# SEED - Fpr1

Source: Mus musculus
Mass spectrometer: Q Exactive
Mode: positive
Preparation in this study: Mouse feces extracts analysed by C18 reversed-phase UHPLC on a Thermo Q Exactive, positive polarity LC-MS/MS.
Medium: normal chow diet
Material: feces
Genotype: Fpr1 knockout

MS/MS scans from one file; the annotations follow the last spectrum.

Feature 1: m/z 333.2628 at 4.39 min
[279.2313,100] [C18H31O2+] | [95.0855,83] [C7H11+]
[81.0700,77] [C6H9+] | [109.1012,55] [C8H13+]
[67.0545,40] [C5H7+] | [261.2209,36] [C18H29O+]
[123.1167,30] [C9H15+] | [121.1011,26] [C9H13+]
[135.1167,22] [C10H15+] | [69.0701,18] [C5H9+]
[93.0698,17] [C7H9+] | [107.0855,17] [C8H11+]
[243.2106,16] [C18H27+] | [161.1324,15] [C12H17+]
[147.1168,15] [C11H15+] | [83.0856,15] [C6H11+]
[133.1011,13] [C10H13+] | [137.1324,13] [C10H17+]
Feature 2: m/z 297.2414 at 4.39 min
[279.2314,100] [C18H31O2+] | [95.0855,70] [C7H11+]
[81.0700,69] [C6H9+] | [109.1012,44] [C8H13+]
[67.0545,36] [C5H7+] | [261.2209,32] [C18H29O+]
[232.9280,25] | [123.1167,23] [C9H15+]
[121.1012,23] [C9H13+] | [135.1167,22] [C10H15+]
[93.0699,20] [C7H9+] | [69.0701,19] [C5H9+]
[297.2413,15] [C18H33O3+ (precursor)] | [107.0855,15] [C8H11+]
[250.9383,14] | [83.0856,14] [C6H11+]
[161.1325,13] [C12H17+] | [97.1012,12] [C7H13+]
Feature 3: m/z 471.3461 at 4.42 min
[189.1638,100] [C14H21+] | [140.0681,44]
[203.1793,25] [C15H23+] | [95.0856,24] [C7H11+]
[119.0854,22] [C9H11+] | [109.1013,18] [C8H13+]
[161.1325,17] [C12H17+] | [133.1010,16] [C10H13+]
[147.1169,14] [C11H15+] | [187.1479,14] [C14H19+]
[177.1638,14] [C13H21+] | [107.0854,14] [C8H11+]
[121.1011,13] [C9H13+] | [163.1482,13] [C12H19+]
[175.1481,13] [C13H19+] | [201.1636,13] [C15H21+]
[102.0913,12] | [159.1167,12] [C12H15+]
Feature 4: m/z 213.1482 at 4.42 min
[149.1324,100] [C11H17+] | [83.0856,61] [C6H11+]
[69.0702,58] [C5H9+] | [93.0699,46] [C7H9+]
[81.0700,41] [C6H9+] | [107.0854,39] [C8H11+]
[121.1010,32] [C9H13+] | [97.0647,28] [C6H9O+]
[167.1429,26] [C11H19O+] | [95.0854,26] [C7H11+]
[55.0546,24] [C4H7+] | [67.0545,22] [C5H7+]
[111.0806,19] [C7H11O+] | [109.1013,17] [C8H13+]
[57.0702,14] [C4H9+] | [88.0756,13]
[135.1165,12] [C10H15+] | [97.1009,11] [C7H13+]
Feature 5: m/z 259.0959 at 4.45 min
[149.0597,100] [C9H9O2+ (*C(=O)C(C)c1ccc(O)cc1)] | [121.0647,53] [C8H9O+ (*C(C)c1ccc(O)cc1)]
[165.0545,21] [C9H9O3+ (*C(C)C(=O)c1ccc(O)cc1O)] | [137.0594,10] [C8H9O2+]
[213.0908,9] [C14H13O2+] | [259.0964,7] [C15H15O4+ (precursor)]
[150.0626,3] | [119.0485,3]
[93.0697,2] | [143.1261,2]
[241.0853,2] | [79.0543,2]
Feature 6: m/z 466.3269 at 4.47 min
[466.3273,100] [C25H44N3O5+ (precursor)] | [110.0712,76] [C5H8N3+]
[156.0767,31] [C6H10N3O2+] | [420.3228,20] [C24H42N3O3+]
[95.0605,9] [C5H7N2+] | [413.3062,7]
[112.0868,6] [C5H10N3+] | [422.3365,4] [C24H44N3O3+]
[140.0689,4] | [95.0853,2]
[83.0603,2] | [131.0854,2]
[421.3202,2] | [85.1012,2]
[159.1172,2] | [431.3146,1]
[81.0704,1] | [133.1011,1]
Feature 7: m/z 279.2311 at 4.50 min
[81.0700,100] [C6H9+] | [95.0855,85] [C7H11+]
[67.0545,77] [C5H7+] | [279.2311,62] [C18H31O2+ (precursor)]
[109.1012,47] [C8H13+] | [123.1168,29] [C9H15+]
[149.0232,23] | [107.0854,22] [C8H11+]
[135.1168,21] [C10H15+] | [137.1324,21] [C10H17+]
[121.1010,18] [C9H13+] | [83.0856,18] [C6H11+]
[69.0702,16] [C5H9+] | [93.0699,16] [C7H9+]
[173.1323,14] | [79.0542,13] [C6H7+]
[159.1169,8] | [147.1171,8] [C11H15+]
Feature 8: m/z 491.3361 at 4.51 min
[175.1483,100] [C13H19+] | [177.1636,83] [C13H21+]
[173.1324,57] [C13H17+] | [119.0856,43] [C9H11+]
[133.1012,40] [C10H13+] | [145.1011,38] [C11H13+]
[187.1480,36] [C14H19+] | [121.1013,32] [C9H13+]
[159.1171,30] [C12H15+] | [95.0854,29] [C7H11+]
[189.1639,29] [C14H21+] | [81.0701,26] [C6H9+]
[147.1169,26] [C11H15+] | [199.1479,26] [C15H19+]
[149.1326,22] [C11H17+] | [185.1329,22] [C14H17+]
[135.1172,21] [C10H15+] | [107.0854,21] [C8H11+]
Feature 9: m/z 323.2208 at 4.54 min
[81.0701,100] [C6H9+] | [109.0648,53] [C7H9O+]
[107.0857,39] [C8H11+] | [95.0855,38] [C7H11+]
[109.1011,21] [C8H13+] | [69.0703,19] [C5H9+]
[67.0544,17] [C5H7+] | [105.0697,16] [C8H9+]
[93.0700,16] [C7H9+] | [121.1013,15] [C9H13+]
[125.0962,15] [C8H13O+] | [91.0538,14] [C7H7+]
[305.1716,14] | [290.2117,14]
[135.1166,14] [C10H15+] | [149.1321,14] [C11H17+]
[181.8828,13] | [111.0803,13] [C7H11O+]
Feature 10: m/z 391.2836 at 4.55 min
[355.2630,100] [C24H35O2+] | [159.1167,35] [C12H15+]
[161.1324,20] [C12H17+] | [373.2737,19] [C24H37O3+]
[337.2521,16] [C24H33O+] | [147.1167,16] [C11H15+]
[81.0700,14] [C6H9+] | [356.2664,14]
[173.1323,12] [C13H17+] | [133.1011,11] [C10H13+]
[213.1636,11] [C16H21+] | [95.0854,11] [C7H11+]
[145.1011,11] [C11H13+] | [199.1480,10] [C15H19+]
[135.1167,10] [C10H15+] | [121.1011,10] [C9H13+]
[109.1011,10] [C8H13+] | [105.0697,9] [C8H9+]
Feature 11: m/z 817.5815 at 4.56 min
[355.2631,100] [C24H35O2+] | [373.2737,40] [C24H37O3+]
[159.1168,20] [C12H15+] | [337.2522,15] [C24H33O+]
[356.2665,11] | [161.1325,10] [C12H17+]
[147.1168,8] [C11H15+] | [81.0700,7] [C6H9+]
[173.1324,7] [C13H17+] | [319.2417,6] [C24H31+]
[213.1636,6] [C16H21+] | [135.1167,5] [C10H15+]
[199.1481,5] [C15H19+] | [145.1012,5] [C11H13+]
[133.1010,5] [C10H13+] | [175.1481,4] [C13H19+]
[105.0699,4] [C8H9+] | [121.1011,4] [C9H13+]
Feature 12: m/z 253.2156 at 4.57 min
[69.0701,100] [C5H9+] | [97.1011,92] [C7H13+]
[83.0856,85] [C6H11+] | [217.1950,80] [C16H25+]
[95.0854,79] [C7H11+] | [81.0699,76] [C6H9+]
[135.1167,54] [C10H15+] | [121.1011,52] [C9H13+]
[235.2054,45] [C16H27O+] | [109.1011,44] [C8H13+]
[133.1011,43] [C10H13+] | [111.1167,40] [C8H15+]
[147.1167,38] | [55.0547,38] [C4H7+]
[161.1324,34] | [253.2158,33] [C16H29O2+ (precursor)]
[93.0698,31] [C7H9+] | [119.0854,30] [C9H11+]

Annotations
1 (333.2628): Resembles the [M+H]+ spectrum of 13,14-dihydro Prostaglandin F1-alpha (CCCCCC(O)CCC1C(O)CC(O)C1CCCCCCC(=O)O, m/z 359.2792); the precursor differs by -C2H2. (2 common, 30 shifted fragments) So [M+H]+ of C18H36O5. Suggests C2H2 fewer. Treat the relationship as a lead only.
2 (297.2414): Ion formula C18H33O3+; adduct and structure open.
3 (471.3461): Ion formula C30H47O4+; adduct and structure open. Likely class: Prenol lipids.
4 (213.1482): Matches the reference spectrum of Dodecanedioic acid. Formula C12H22O4, ion [M+H-H2O]+, structure O=C(O)CCCCCCCCCCC(=O)O. Branching and double-bond position are not determined by this spectrum.
5 (259.0959): O-Desmethylangolensin, CC(C(=O)c1ccc(O)cc1O)c1ccc(O)cc1; C15H14O4, [M+H]+. No standard was run.
Ranked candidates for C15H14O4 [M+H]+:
- 0.97 O-Desmethylangolensin, CC(C(=O)c1ccc(O)cc1O)c1ccc(O)cc1
- 0.03 not listed
6 (466.3269): Ion formula C25H44N3O5+; adduct and structure open.
7 (279.2311): Ion formula C18H31O2+; adduct and structure open.
8 (491.3361): Ion C29H47O6+, likely [M+H]+ of C29H46O6; structure open.
9 (323.2208): Ion formula C19H31O4+; adduct and structure open.
Ranked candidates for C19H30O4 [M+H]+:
- 0.13 CCC1C(=O)OC1CCCCC(C)CC(C)=CC(C)=CC(=O)O
- 0.04 methyl 16-methoxy-9-oxoheptadeca-10,12,14-trienoate, COC(=O)CCCCCCCC(=O)C=CC=CC=CC(C)OC
- 0.83 not listed
10 (391.2836): Ion C24H39O4+, likely [M+H]+ of C24H38O4; structure open.
Ranked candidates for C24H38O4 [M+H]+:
- 0.09 CC(CCC(=O)O)C1CCC2C3CC(=O)C4CC(O)CCC4(C)C3CCC12C
- 0.05 3beta,7beta-Dihydroxychol-5-en-24-oic Acid, CC(CCC(=O)O)C1CCC2C3C(O)C=C4CC(O)CCC4(C)C3CCC12C
- 0.86 not listed
11 (817.5815): Ion formula C48H81O10+; adduct and structure open.
Ranked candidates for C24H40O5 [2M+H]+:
- 0.30 Muricholic acid, CC(CCC(=O)O)C1CCC2C3C(O)C(O)C4CC(O)CCC4(C)C3CCC12C
- 0.70 not listed
12 (253.2156): Ion formula C16H29O2+; adduct and structure open. Likely class: Fatty Acyls.
